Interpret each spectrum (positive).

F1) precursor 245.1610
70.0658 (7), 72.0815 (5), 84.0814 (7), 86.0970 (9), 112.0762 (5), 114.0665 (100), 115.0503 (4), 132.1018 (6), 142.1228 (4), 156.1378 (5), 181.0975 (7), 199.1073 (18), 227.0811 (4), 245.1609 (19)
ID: Ion C10H21N4O3+, likely [M+H]+ of C10H20N4O3; structure open. Class: Carboxylic acids and derivatives. Estimated probability 0.95. Elutes at 55 s.
Annotated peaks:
- 70.0658 C4H8N+
- 72.0815 C4H10N+
- 84.0814 C5H10N+
- 86.0970 C5H12N+
- 112.0762 C6H10NO+
- 114.0665 C4H8N3O+
- 132.1018 C6H14NO2+
- 156.1378 C9H18NO+ (loss of CH3N3O2)
- 181.0975 C9H13N2O2+ (loss of CH8N2O)
- 199.1073 C9H15N2O3+ (loss of CH6N2)
- 245.1609 C10H21N4O3+ (precursor)
Structure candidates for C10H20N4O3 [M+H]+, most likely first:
- 10% CCC(C)C(NC(=O)CN(C)C(=N)N)C(=O)O
- 10% CC(C)CC(NC(=O)CN(C)C(=N)N)C(=O)O
- 80% not listed

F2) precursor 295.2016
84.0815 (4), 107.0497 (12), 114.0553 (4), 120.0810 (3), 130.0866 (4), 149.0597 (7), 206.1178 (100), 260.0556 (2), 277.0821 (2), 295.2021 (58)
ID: Formula only (level 4): C16H26N2O3, [M+H]+. Elutes at 48 s.
Annotated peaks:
- 107.0497 C7H7O+
- 114.0553 C5H8NO2+
- 130.0866 C6H12NO2+
- 149.0597 C9H9O2+
- 206.1178 C12H16NO2+ (loss of C4H11NO)
- 295.2021 C16H27N2O3+ (precursor)

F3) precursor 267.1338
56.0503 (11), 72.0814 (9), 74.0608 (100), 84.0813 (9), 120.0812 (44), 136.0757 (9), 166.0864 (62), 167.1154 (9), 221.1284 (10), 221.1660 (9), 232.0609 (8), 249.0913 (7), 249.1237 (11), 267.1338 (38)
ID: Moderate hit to H-Thr-Phe-OH, CC(O)C(N)C(=O)NC(Cc1ccccc1)C(=O)O; C13H18N2O4 as [M+H]+. The formula is firmer than the structure. (Carboxylic acids and derivatives). Elutes at 50 s.
Annotated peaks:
- 56.0503 C3H6N+
- 72.0814 C4H10N+
- 74.0608 C3H8NO+
- 84.0813 C5H10N+
- 120.0812 C8H10N+
- 136.0757 C8H10NO+
- 166.0864 C9H12NO2+
- 221.1284 C12H17N2O2+ (loss of CH2O2)
- 249.1237 C13H17N2O3+ (loss of H2O)
- 267.1338 C13H19N2O4+ (precursor)

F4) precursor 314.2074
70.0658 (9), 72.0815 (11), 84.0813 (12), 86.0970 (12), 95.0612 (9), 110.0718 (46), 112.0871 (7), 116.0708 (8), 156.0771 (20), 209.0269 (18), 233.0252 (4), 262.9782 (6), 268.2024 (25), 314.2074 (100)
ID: The ion is C15H28N3O4+. Estimated probability 1.00. Elutes at 59 s.
Annotated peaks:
- 70.0658 C4H8N+
- 72.0815 C4H10N+
- 84.0813 C5H10N+
- 86.0970 C5H12N+
- 95.0612 C5H7N2+
- 110.0718 C5H8N3+
- 112.0871 C5H10N3+
- 116.0708 C5H10NO2+
- 156.0771 C6H10N3O2+
- 268.2024 C14H26N3O2+ (loss of CH2O2)
- 314.2074 C15H28N3O4+ (precursor)

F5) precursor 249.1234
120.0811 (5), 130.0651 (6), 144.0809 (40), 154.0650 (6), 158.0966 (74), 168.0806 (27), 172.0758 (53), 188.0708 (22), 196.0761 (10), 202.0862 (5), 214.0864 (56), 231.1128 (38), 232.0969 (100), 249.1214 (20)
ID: Ion C13H17N2O3+, likely [M+H]+ of C13H16N2O3; structure open. Estimated probability 0.80. Elutes at 58 s.
Annotated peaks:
- 120.0811 C8H10N+
- 130.0651 C9H8N+
- 144.0809 C10H10N+
- 154.0650 C11H8N+ (loss of C2H9NO3)
- 158.0966 C11H12N+ (loss of C2H5NO3)
- 168.0806 C12H10N+ (loss of CH7NO3)
- 172.0758 C11H10NO+ (loss of C2H7NO2)
- 188.0708 C11H10NO2+ (loss of C2H7NO)
- 196.0761 C13H10NO+ (loss of 2 H2O + NH3)
- 202.0862 C12H12NO2+ (loss of CH5NO)
- 214.0864 C13H12NO2+ (loss of H2O + NH3)
- 231.1128 C13H15N2O2+ (loss of H2O)
- 232.0969 C13H14NO3+ (loss of NH3)
- 249.1214 C13H17N2O3+ (precursor)
Structure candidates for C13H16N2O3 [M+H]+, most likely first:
- 19% 2-amino-3-[2-(2-hydroxyethyl)-1H-indol-3-yl]propanoic acid, NC(Cc1c(CCO)[nH]c2ccccc12)C(=O)O
- 3% NC(CC12OCCC1Nc1ccccc12)C(=O)O
- 3% NC(CC12CCOC1Nc1ccccc12)C(=O)O
- 75% not listed

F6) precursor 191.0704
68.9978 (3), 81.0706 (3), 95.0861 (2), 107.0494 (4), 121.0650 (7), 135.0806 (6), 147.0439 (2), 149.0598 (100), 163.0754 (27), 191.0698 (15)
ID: The ion is C11H11O3+. Estimated probability 1.00. Elutes at 58 s.
Annotated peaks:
- 121.0650 C8H9O+ (loss of C3H2O2)
- 135.0806 C9H11O+ (loss of C2O2)
- 149.0598 C9H9O2+ (loss of C2H2O)
- 163.0754 C10H11O2+ (loss of CO)
- 191.0698 C11H11O3+ (precursor)

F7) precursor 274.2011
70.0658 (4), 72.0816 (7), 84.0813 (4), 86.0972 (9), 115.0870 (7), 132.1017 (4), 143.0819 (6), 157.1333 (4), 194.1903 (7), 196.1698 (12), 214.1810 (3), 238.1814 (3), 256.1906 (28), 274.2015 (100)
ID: Ion C14H28NO4+, likely [M+H]+ of C14H27NO4; structure open. Estimated probability 0.83. Elutes at 55 s.
Annotated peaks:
- 70.0658 C4H8N+
- 72.0816 C4H10N+
- 84.0813 C5H10N+
- 86.0972 C5H12N+
- 132.1017 C6H14NO2+
- 194.1903 C13H24N+ (loss of CH4O4)
- 196.1698 C12H22NO+ (loss of C2H6O3)
- 214.1810 C12H24NO2+ (loss of C2H4O2)
- 238.1814 C14H24NO2+ (loss of 2 H2O)
- 256.1906 C14H26NO3+ (loss of H2O)
- 274.2015 C14H28NO4+ (precursor)

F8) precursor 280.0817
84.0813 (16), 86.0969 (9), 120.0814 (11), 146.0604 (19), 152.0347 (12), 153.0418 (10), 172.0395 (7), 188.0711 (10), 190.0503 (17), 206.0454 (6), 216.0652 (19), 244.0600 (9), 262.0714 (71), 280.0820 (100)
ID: The ion is C13H14NO6+. Estimated probability 0.98. Elutes at 55 s.
Annotated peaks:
- 84.0813 C5H10N+
- 120.0814 C8H10N+
- 146.0604 C9H8NO+
- 152.0347 C7H6NO3+
- 153.0418 C7H7NO3+•
- 172.0395 C10H6NO2+
- 188.0711 C11H10NO2+ (loss of C2H4O4)
- 190.0503 C10H8NO3+ (loss of C3H6O3)
- 206.0454 C10H8NO4+ (loss of C3H6O2)
- 216.0652 C12H10NO3+ (loss of CH2O2 + H2O)
- 244.0600 C13H10NO4+ (loss of 2 H2O)
- 262.0714 C13H12NO5+ (loss of H2O)
- 280.0820 C13H14NO6+ (precursor)

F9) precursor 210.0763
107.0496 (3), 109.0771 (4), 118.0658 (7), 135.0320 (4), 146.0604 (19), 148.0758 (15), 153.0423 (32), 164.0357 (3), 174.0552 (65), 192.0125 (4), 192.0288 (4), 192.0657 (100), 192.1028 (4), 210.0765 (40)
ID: Ion C10H12NO4+, likely [M+H]+ of C10H11NO4; structure open. Estimated probability 0.93. Elutes at 50 s.
Annotated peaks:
- 118.0658 C8H8N+ (loss of C2H4O4)
- 146.0604 C9H8NO+ (loss of CH2O2 + H2O)
- 148.0758 C9H10NO+ (loss of CH2O3)
- 153.0423 C7H7NO3+•
- 174.0552 C10H8NO2+ (loss of 2 H2O)
- 192.0657 C10H10NO3+ (loss of H2O)
- 210.0765 C10H12NO4+ (precursor)
Structure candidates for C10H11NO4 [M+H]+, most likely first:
- 24% CC(=O)CNc1cc(C(=O)O)ccc1O
- 76% not listed

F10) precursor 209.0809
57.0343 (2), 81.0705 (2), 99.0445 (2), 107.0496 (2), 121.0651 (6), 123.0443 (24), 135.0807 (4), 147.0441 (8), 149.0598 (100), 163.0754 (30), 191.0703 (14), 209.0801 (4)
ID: The ion is C11H13O4+. Estimated probability 1.00. Elutes at 58 s.
Annotated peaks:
- 121.0651 C8H9O+ (loss of C3H4O3)
- 123.0443 C7H7O2+ (loss of C4H6O2)
- 147.0441 C9H7O2+ (loss of C2H6O2)
- 149.0598 C9H9O2+ (loss of C2H4O2)
- 163.0754 C10H11O2+ (loss of CH2O2)
- 191.0703 C11H11O3+ (loss of H2O)
- 209.0801 C11H13O4+ (precursor)

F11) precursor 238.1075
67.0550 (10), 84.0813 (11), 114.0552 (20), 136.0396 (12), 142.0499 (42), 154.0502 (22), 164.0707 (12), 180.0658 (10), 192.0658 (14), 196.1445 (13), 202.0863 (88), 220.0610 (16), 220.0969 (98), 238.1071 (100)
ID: Ion C12H16NO4+, likely [M+H]+ of C12H15NO4; structure open. Class: Benzene and substituted derivatives. Estimated probability 0.94. Elutes at 56 s.
Annotated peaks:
- 67.0550 C5H7+
- 84.0813 C5H10N+
- 114.0552 C5H8NO2+
- 136.0396 C7H6NO2+
- 142.0499 C6H8NO3+ (loss of C6H8O)
- 154.0502 C7H8NO3+ (loss of C5H8O)
- 164.0707 C9H10NO2+ (loss of C3H6O2)
- 180.0658 C9H10NO3+ (loss of C3H6O)
- 192.0658 C10H10NO3+ (loss of C2H6O)
- 202.0863 C12H12NO2+ (loss of 2 H2O)
- 220.0969 C12H14NO3+ (loss of H2O)
- 238.1071 C12H16NO4+ (precursor)

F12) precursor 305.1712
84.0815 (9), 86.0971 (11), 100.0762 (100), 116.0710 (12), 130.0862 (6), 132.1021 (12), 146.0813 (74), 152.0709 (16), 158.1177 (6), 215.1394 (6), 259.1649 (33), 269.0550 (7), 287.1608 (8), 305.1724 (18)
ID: Ion C13H25N2O6+, likely [M+H]+ of C13H24N2O6; structure open. Class: Carboxylic acids and derivatives. Estimated probability 0.98. Elutes at 53 s.
Annotated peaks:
- 84.0815 C5H10N+
- 86.0971 C5H12N+
- 100.0762 C5H10NO+
- 116.0710 C5H10NO2+
- 130.0862 C6H12NO2+
- 132.1021 C6H14NO2+
- 146.0813 C6H12NO3+
- 152.0709 C8H10NO2+
- 158.1177 C8H16NO2+
- 215.1394 C10H19N2O3+ (loss of C3H6O3)
- 259.1649 C12H23N2O4+ (loss of CH2O2)
- 287.1608 C13H23N2O5+ (loss of H2O)
- 305.1724 C13H25N2O6+ (precursor)
Structure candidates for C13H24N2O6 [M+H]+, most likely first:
- 5% CCC(C)C(NC(=O)C(NC(C)C(=O)O)C(C)O)C(=O)O (in silico)
- 5% CCC(C)C(NC(=O)C(C)NC(C(=O)O)C(C)O)C(=O)O (in silico)
- 90% not listed

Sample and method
Species: Homo sapiens
Acquired on: Q Exactive
Sample: extract: methanol-water (1:1); method: C18 reverse phase, ESI positive, Q Exactive; treatment: anti-inflammatory diet; clinical group: rheumatoid arthritis; time: visit T3; material: feces
Project: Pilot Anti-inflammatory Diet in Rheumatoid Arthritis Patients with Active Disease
